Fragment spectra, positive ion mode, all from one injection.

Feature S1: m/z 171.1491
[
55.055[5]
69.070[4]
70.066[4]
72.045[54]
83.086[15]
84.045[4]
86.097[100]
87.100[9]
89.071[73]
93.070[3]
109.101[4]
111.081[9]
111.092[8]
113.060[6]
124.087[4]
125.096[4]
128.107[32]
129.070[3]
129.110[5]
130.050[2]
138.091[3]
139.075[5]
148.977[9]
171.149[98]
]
C9H19N2O+; most likely C9H18N2O as [M+H]+. No structure assigned. (p = 0.90). tR 115 s.
Assigned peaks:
  55.055 = C4H7+ (loss of C5H12N2O)
  72.045 = C3H6NO+ (loss of C6H13N)
  83.086 = C6H11+ (loss of C3H8N2O)
  86.097 = C5H12N+ (loss of C4H7NO)
  89.071 = C3H9N2O+ (loss of C6H10)
  111.081 = C7H11O+ (loss of C2H8N2)
  111.092 = C6H11N2+ (loss of C3H8O)
  128.107 = C7H14NO+ (loss of C2H5N)
  171.149 = precursor

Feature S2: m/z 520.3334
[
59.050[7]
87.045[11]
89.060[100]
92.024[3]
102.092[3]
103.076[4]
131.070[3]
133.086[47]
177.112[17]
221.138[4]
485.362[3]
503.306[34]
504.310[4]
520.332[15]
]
undecaethylene glycol, OCCOCCOCCOCCOCCOCCOCCOCCOCCOCCOCCO or a close isomer (C22H46O12, [M+NH4]+). Likely class: Organooxygen compounds. (p = 0.95). tR 103 s.
Assigned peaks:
  59.050 = C3H7O+
  87.045 = C4H7O2+
  89.060 = C4H9O2+
  103.076 = C5H11O2+
  133.086 = C6H13O3+
  177.112 = C8H17O4+
  520.332 = precursor
Possible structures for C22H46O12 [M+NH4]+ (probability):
  undecaethylene glycol, OCCOCCOCCOCCOCCOCCOCCOCCOCCOCCOCCO, p=0.47
  other, p=0.53

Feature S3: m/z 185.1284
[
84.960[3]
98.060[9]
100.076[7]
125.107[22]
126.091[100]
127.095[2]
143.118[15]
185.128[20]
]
Composition C9H17N2O2+; not identified further. (p = 1.00). tR 109 s.
Assigned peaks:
  98.060 = C5H8NO+ (loss of C4H9NO)
  100.076 = C5H10NO+ (loss of C4H7NO)
  125.107 = C7H13N2+ (loss of C2H4O2)
  126.091 = C7H12NO+ (loss of C2H5NO)
  143.118 = C7H15N2O+ (loss of C2H2O)
  185.128 = precursor

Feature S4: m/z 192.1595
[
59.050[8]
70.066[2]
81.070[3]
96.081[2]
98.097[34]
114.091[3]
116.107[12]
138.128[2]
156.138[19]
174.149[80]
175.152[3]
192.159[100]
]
Putatively Triisopropanolamine (C9H21NO3, [M+H]+): CC(O)CN(CC(C)O)CC(C)O. tR 109 s.
Assigned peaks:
  59.050 = C3H7O+ (loss of C6H15NO2)
  81.070 = C6H9+ (loss of C3H13NO3)
  96.081 = C6H10N+ (loss of C3H12O3)
  98.097 = C6H12N+ (loss of C3H10O3)
  114.091 = C6H12NO+ (loss of C3H10O2)
  116.107 = C6H14NO+ (loss of C3H8O2)
  138.128 = C9H16N+ (loss of 3 H2O)
  156.138 = C9H18NO+ (loss of 2 H2O)
  174.149 = C9H20NO2+ (loss of H2O)
  192.159 = precursor

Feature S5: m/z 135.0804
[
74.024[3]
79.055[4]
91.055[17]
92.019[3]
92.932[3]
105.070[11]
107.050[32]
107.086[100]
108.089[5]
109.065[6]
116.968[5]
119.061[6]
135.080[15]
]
Composition C9H11O+; not identified further. (p = 1.00). tR 144 s.
Assigned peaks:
  79.055 = C6H7+ (loss of C3H4O)
  91.055 = C7H7+ (loss of C2H4O)
  105.070 = C8H9+ (loss of CH2O)
  107.050 = C7H7O+ (loss of C2H4)
  107.086 = C8H11+ (loss of CO)
  109.065 = C7H9O+ (loss of C2H2)
  135.080 = precursor

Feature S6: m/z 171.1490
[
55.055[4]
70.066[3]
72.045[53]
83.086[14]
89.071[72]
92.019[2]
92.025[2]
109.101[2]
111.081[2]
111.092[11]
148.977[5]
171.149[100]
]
C9H19N2O+; most likely C9H18N2O as [M+H]+. No structure assigned. (p = 0.91). tR 132 s.
Assigned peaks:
  55.055 = C4H7+ (loss of C5H12N2O)
  70.066 = C4H8N+ (loss of C5H11NO)
  72.045 = C3H6NO+ (loss of C6H13N)
  83.086 = C6H11+ (loss of C3H8N2O)
  89.071 = C3H9N2O+ (loss of C6H10)
  111.092 = C6H11N2+ (loss of C3H8O)
  171.149 = precursor
Possible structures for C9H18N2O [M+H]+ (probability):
  3-Cyclohexyl-1,1-dimethylurea, CN(C)C(=O)NC1CCCCC1, p=0.28
  other, p=0.72

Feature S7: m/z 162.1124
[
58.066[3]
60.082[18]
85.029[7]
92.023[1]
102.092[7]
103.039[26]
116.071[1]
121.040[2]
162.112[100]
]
Composition C7H16NO3+; not identified further. (p = 1.00). tR 103 s.
Assigned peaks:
  58.066 = C3H8N+ (loss of C4H8O3)
  60.082 = C3H10N+ (loss of C4H6O3)
  85.029 = C4H5O2+ (loss of C3H11NO)
  102.092 = C5H12NO+ (loss of C2H4O2)
  103.039 = C4H7O3+ (loss of C3H9N)
  162.112 = precursor

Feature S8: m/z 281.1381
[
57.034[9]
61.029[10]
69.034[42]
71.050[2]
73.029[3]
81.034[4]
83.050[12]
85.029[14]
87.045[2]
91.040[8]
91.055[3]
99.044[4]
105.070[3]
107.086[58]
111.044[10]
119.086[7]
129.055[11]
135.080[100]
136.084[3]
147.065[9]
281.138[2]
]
Composition C15H21O5+; not identified further. (p = 1.00). tR 125 s.
Assigned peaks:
  57.034 = C3H5O+
  61.029 = C2H5O2+
  69.034 = C4H5O+
  81.034 = C5H5O+
  83.050 = C5H7O+ (loss of C10H14O4)
  85.029 = C4H5O2+ (loss of C11H16O3)
  91.040 = C3H7O3+ (loss of C12H14O2)
  107.086 = C8H11+ (loss of C7H10O5)
  111.044 = C6H7O2+ (loss of C9H14O3)
  119.086 = C9H11+ (loss of C6H10O5)
  129.055 = C6H9O3+ (loss of C9H12O2)
  135.080 = C9H11O+ (loss of C6H10O4)
  147.065 = C6H11O4+ (loss of C9H10O)
  281.138 = precursor
Possible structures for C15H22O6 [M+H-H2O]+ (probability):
  Cc1ccc(C2OC(CO)C(O)C(C(O)CO)O2)cc1C, p=0.27
  Cc1ccc(C2OCC(O)C(C(O)C(O)CO)O2)cc1C, p=0.09
  Cc1ccc(C2OCC(O)C(C(O)C(O)CO)O2)c(C)c1, p=0.07
  other, p=0.57

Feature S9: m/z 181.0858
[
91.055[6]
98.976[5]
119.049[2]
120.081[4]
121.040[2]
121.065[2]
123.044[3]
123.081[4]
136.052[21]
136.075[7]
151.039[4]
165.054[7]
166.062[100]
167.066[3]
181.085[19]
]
Composition C10H13O3+; not identified further. (p = 1.00). tR 109 s.
Assigned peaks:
  91.055 = C7H7+ (loss of C3H6O3)
  123.081 = C8H11O+ (loss of C2H2O2)
  136.052 = C8H8O2+•
  151.039 = C8H7O3+ (loss of C2H6)
  165.054 = C9H9O3+ (loss of CH4)
  166.062 = C9H10O3+•
  181.085 = precursor
Possible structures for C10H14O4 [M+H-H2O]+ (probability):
  (2,3,4-trimethoxyphenyl)methanol, COc1ccc(CO)c(OC)c1OC, p=0.41
  (2,3,6-trimethoxyphenyl)methanol, COc1ccc(OC)c(OC)c1CO, p=0.21
  other, p=0.38

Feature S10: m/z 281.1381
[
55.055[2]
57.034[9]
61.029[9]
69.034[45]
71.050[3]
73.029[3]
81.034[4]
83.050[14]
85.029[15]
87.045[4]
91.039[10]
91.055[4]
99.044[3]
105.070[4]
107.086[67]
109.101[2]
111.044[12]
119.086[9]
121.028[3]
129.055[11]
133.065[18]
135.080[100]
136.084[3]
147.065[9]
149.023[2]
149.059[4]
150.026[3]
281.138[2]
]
Composition C15H21O5+; not identified further. (p = 0.99). tR 134 s.
Assigned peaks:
  57.034 = C3H5O+
  61.029 = C2H5O2+
  69.034 = C4H5O+
  81.034 = C5H5O+
  83.050 = C5H7O+ (loss of C10H14O4)
  85.029 = C4H5O2+ (loss of C11H16O3)
  91.039 = C3H7O3+ (loss of C12H14O2)
  107.086 = C8H11+ (loss of C7H10O5)
  111.044 = C6H7O2+ (loss of C9H14O3)
  119.086 = C9H11+ (loss of C6H10O5)
  129.055 = C6H9O3+ (loss of C9H12O2)
  133.065 = C9H9O+ (loss of C6H12O4)
  135.080 = C9H11O+ (loss of C6H10O4)
  147.065 = C6H11O4+ (loss of C9H10O)
  281.138 = precursor

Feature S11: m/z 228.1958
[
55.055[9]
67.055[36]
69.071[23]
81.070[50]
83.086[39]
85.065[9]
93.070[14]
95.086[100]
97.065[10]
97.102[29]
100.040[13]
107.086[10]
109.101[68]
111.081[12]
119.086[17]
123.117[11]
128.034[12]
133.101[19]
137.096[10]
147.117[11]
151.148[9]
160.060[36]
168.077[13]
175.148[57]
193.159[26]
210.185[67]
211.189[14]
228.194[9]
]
Composition C13H26NO2+; not identified further. Likely class: Fatty Acyls. (p = 1.00). tR 114 s.
Assigned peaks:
  55.055 = C4H7+ (loss of C9H19NO2)
  67.055 = C5H7+ (loss of C8H19NO2)
  69.071 = C5H9+ (loss of C8H17NO2)
  81.070 = C6H9+ (loss of C7H17NO2)
  83.086 = C6H11+ (loss of C7H15NO2)
  85.065 = C5H9O+ (loss of C8H17NO)
  93.070 = C7H9+ (loss of C6H17NO2)
  95.086 = C7H11+ (loss of C6H15NO2)
  97.065 = C6H9O+ (loss of C7H17NO)
  97.102 = C7H13+ (loss of C6H13NO2)
  100.040 = C4H6NO2+ (loss of C9H20)
  107.086 = C8H11+ (loss of C5H15NO2)
  109.101 = C8H13+ (loss of C5H13NO2)
  111.081 = C7H11O+ (loss of C6H15NO)
  119.086 = C9H11+ (loss of C4H15NO2)
  123.117 = C9H15+ (loss of C4H11NO2)
  133.101 = C10H13+ (loss of C3H13NO2)
  147.117 = C11H15+ (loss of C2H11NO2)
  151.148 = C11H19+ (loss of C2H7NO2)
  175.148 = C13H19+ (loss of 2 H2O + NH3)
  193.159 = C13H21O+ (loss of H2O + NH3)
  210.185 = C13H24NO+ (loss of H2O)
  228.194 = precursor

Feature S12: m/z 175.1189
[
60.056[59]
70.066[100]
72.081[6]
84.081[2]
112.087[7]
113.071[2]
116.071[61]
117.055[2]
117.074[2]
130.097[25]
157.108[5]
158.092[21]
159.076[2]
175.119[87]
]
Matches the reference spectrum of Arginine. Formula C6H14N4O2, ion [M+H]+, structure N=C(N)NCCCC(N)C(=O)O. tR 104 s.
Assigned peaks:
  70.066 = C4H8N+ (loss of C2H7N3O2)
  72.081 = C4H10N+ (loss of C2H5N3O2)
  112.087 = C5H10N3+ (loss of CH5NO2)
  113.071 = C5H9N2O+ (loss of CH6N2O)
  116.071 = C5H10NO2+ (*CCCC(N)C(=O)O)
  130.097 = C5H12N3O+ (loss of CH3NO)
  158.092 = C6H12N3O2+ (loss of NH3)
  175.119 = precursor

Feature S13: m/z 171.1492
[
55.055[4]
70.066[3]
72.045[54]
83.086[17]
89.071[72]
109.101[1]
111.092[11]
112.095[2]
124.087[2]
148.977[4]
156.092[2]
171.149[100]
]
C9H19N2O+; most likely C9H18N2O as [M+H]+. No structure assigned. (p = 0.91). tR 141 s.
Assigned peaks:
  55.055 = C4H7+ (loss of C5H12N2O)
  70.066 = C4H8N+ (loss of C5H11NO)
  72.045 = C3H6NO+ (loss of C6H13N)
  83.086 = C6H11+ (loss of C3H8N2O)
  89.071 = C3H9N2O+ (loss of C6H10)
  111.092 = C6H11N2+ (loss of C3H8O)
  171.149 = precursor
Possible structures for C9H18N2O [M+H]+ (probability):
  3-Cyclohexyl-1,1-dimethylurea, CN(C)C(=O)NC1CCCCC1, p=0.28
  other, p=0.72

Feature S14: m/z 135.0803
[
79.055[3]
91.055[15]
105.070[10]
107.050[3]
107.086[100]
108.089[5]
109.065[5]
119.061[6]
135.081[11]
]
Composition C9H11O+; not identified further. (p = 1.00). tR 125 s.
Assigned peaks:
  91.055 = C7H7+ (loss of C2H4O)
  105.070 = C8H9+ (loss of CH2O)
  107.086 = C8H11+ (loss of CO)
  109.065 = C7H9O+ (loss of C2H2)
  135.081 = precursor

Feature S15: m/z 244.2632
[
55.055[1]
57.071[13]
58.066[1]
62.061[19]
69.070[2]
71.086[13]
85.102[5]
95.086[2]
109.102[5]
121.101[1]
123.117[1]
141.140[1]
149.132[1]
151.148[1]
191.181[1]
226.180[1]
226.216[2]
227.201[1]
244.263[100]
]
C15H34NO+; most likely C15H33NO as [M+H]+. No structure assigned. (p = 0.95). tR 135 s.
Assigned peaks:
  55.055 = C4H7+ (loss of C11H27NO)
  57.071 = C4H9+ (loss of C11H25NO)
  58.066 = C3H8N+ (loss of C12H26O)
  62.061 = C2H8NO+ (loss of C13H26)
  69.070 = C5H9+ (loss of C10H25NO)
  71.086 = C5H11+ (loss of C10H23NO)
  85.102 = C6H13+ (loss of C9H21NO)
  95.086 = C7H11+ (loss of C8H23NO)
  109.102 = C8H13+ (loss of C7H21NO)
  123.117 = C9H15+ (loss of C6H19NO)
  244.263 = precursor
Possible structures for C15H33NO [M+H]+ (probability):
  2-(tridecan-2-ylamino)ethanol, CCCCCCCCCCCC(C)NCCO, p=0.15
  other, p=0.85

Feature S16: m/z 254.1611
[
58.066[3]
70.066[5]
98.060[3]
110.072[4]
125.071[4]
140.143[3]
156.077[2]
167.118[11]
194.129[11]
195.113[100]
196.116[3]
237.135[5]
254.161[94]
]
Composition C11H20N5O2+; not identified further. (p = 1.00). tR 101 s.
Assigned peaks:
  70.066 = C4H8N+ (loss of C7H12N4O2)
  110.072 = C5H8N3+ (loss of C6H12N2O2)
  125.071 = C6H9N2O+ (loss of C5H11N3O)
  167.118 = C9H15N2O+ (loss of C2H5N3O)
  194.129 = C10H16N3O+ (loss of CH4N2O)
  195.113 = C10H15N2O2+ (loss of CH5N3)
  237.135 = C11H17N4O2+ (loss of NH3)
  254.161 = precursor

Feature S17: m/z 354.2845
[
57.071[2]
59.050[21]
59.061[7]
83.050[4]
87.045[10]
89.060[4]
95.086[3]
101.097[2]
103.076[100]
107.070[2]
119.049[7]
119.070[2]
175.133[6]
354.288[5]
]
C17H40NO6+; most likely C17H36O6 as [M+NH4]+. No structure assigned. (p = 0.93). tR 144 s.
Assigned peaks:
  59.050 = C3H7O+
  87.045 = C4H7O2+
  103.076 = C5H11O2+
  119.049 = C8H7O+
  175.133 = C9H19O3+ (loss of C8H21NO3)
  354.288 = precursor
Possible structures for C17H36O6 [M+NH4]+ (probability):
  CCCCOCCOCCOCOCCOCCOCCCC, p=0.41
  other, p=0.59

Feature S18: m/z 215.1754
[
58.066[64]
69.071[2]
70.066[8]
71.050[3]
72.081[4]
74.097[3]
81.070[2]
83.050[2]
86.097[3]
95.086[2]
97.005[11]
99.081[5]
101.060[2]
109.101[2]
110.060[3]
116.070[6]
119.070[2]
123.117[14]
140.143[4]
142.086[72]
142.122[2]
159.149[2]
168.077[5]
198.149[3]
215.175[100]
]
C11H23N2O2+; most likely C11H22N2O2 as [M+H]+. No structure assigned. (p = 0.95). tR 109 s.
Assigned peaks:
  58.066 = C3H8N+ (loss of C8H15NO2)
  70.066 = C4H8N+ (loss of C7H15NO2)
  72.081 = C4H10N+ (loss of C7H13NO2)
  86.097 = C5H12N+ (loss of C6H11NO2)
  99.081 = C6H11O+ (loss of C5H12N2O)
  116.070 = C5H10NO2+ (loss of C6H13N)
  123.117 = C9H15+ (loss of C2H8N2O2)
  140.143 = C9H18N+ (loss of C2H5NO2)
  142.086 = C7H12NO2+ (loss of C4H11N)
  215.175 = precursor
Possible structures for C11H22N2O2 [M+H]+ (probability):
  methyl N-(2,2,6,6-tetramethylpiperidin-4-yl)carbamate, COC(=O)NC1CC(C)(C)NC(C)(C)C1, p=0.21
  2-hydroxy-N-(2,2,6,6-tetramethylpiperidin-4-yl)acetamide, CC1(C)CC(NC(=O)CO)CC(C)(C)N1, p=0.10
  2-[(2,2,6,6-tetramethylpiperidin-4-yl)amino]acetic acid, CC1(C)CC(NCC(=O)O)CC(C)(C)N1, p=0.04
  other, p=0.65

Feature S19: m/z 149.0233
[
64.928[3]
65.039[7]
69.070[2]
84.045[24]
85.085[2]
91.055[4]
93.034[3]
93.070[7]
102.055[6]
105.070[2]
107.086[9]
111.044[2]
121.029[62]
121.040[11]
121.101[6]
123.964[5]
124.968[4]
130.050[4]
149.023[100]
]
Composition C8H5O3+; not identified further. (p = 0.99). tR 118 s.
Assigned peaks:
  65.039 = C5H5+ (loss of C3O3)
  93.034 = C6H5O+ (loss of C2O2)
  121.029 = C7H5O2+ (loss of CO)
  149.023 = precursor

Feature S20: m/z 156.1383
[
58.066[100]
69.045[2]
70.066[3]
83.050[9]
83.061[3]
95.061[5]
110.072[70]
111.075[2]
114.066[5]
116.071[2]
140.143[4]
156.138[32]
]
Composition C9H18NO+; not identified further. Possibly formed in the source. (p = 0.99). tR 102 s.
Assigned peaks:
  58.066 = C3H8N+ (loss of C6H10O)
  83.050 = C5H7O+ (loss of C4H11N)
  156.138 = precursor

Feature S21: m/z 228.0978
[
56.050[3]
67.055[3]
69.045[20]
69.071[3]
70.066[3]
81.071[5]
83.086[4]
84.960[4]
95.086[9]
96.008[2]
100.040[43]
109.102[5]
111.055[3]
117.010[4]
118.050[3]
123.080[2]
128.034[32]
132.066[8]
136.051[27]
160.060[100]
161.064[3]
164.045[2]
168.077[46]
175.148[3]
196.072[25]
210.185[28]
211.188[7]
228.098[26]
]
C9H14N3O4+; most likely C9H13N3O4 as [M+H]+. No structure assigned. (p = 0.96). tR 110 s.
Assigned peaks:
  69.045 = C3H5N2+ (loss of C6H9NO4)
  81.071 = C6H9+ (loss of C3H5N3O4)
  95.086 = C7H11+ (loss of C2H3N3O4)
  100.040 = C4H6NO2+ (loss of C5H8N2O2)
  109.102 = C8H13+ (loss of CHN3O4)
  128.034 = C5H6NO3+ (loss of C4H8N2O)
  132.066 = C5H10NO3+ (loss of C4H4N2O)
  136.051 = C6H6N3O+ (loss of C3H8O3)
  160.060 = C6H10NO4+ (loss of C3H4N2)
  168.077 = C7H10N3O2+ (loss of C2H4O2)
  196.072 = C8H10N3O3+ (loss of CH4O)
  228.098 = precursor

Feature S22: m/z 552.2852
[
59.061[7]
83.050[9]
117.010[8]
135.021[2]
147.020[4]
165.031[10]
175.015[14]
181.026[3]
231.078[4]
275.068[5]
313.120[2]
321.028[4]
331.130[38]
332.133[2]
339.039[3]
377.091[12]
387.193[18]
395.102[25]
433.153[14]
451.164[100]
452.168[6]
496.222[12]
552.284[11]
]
Not annotated. tR 146 s.

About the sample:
Species: Homo sapiens
Mass spectrometer: Q-Exactive MS
Study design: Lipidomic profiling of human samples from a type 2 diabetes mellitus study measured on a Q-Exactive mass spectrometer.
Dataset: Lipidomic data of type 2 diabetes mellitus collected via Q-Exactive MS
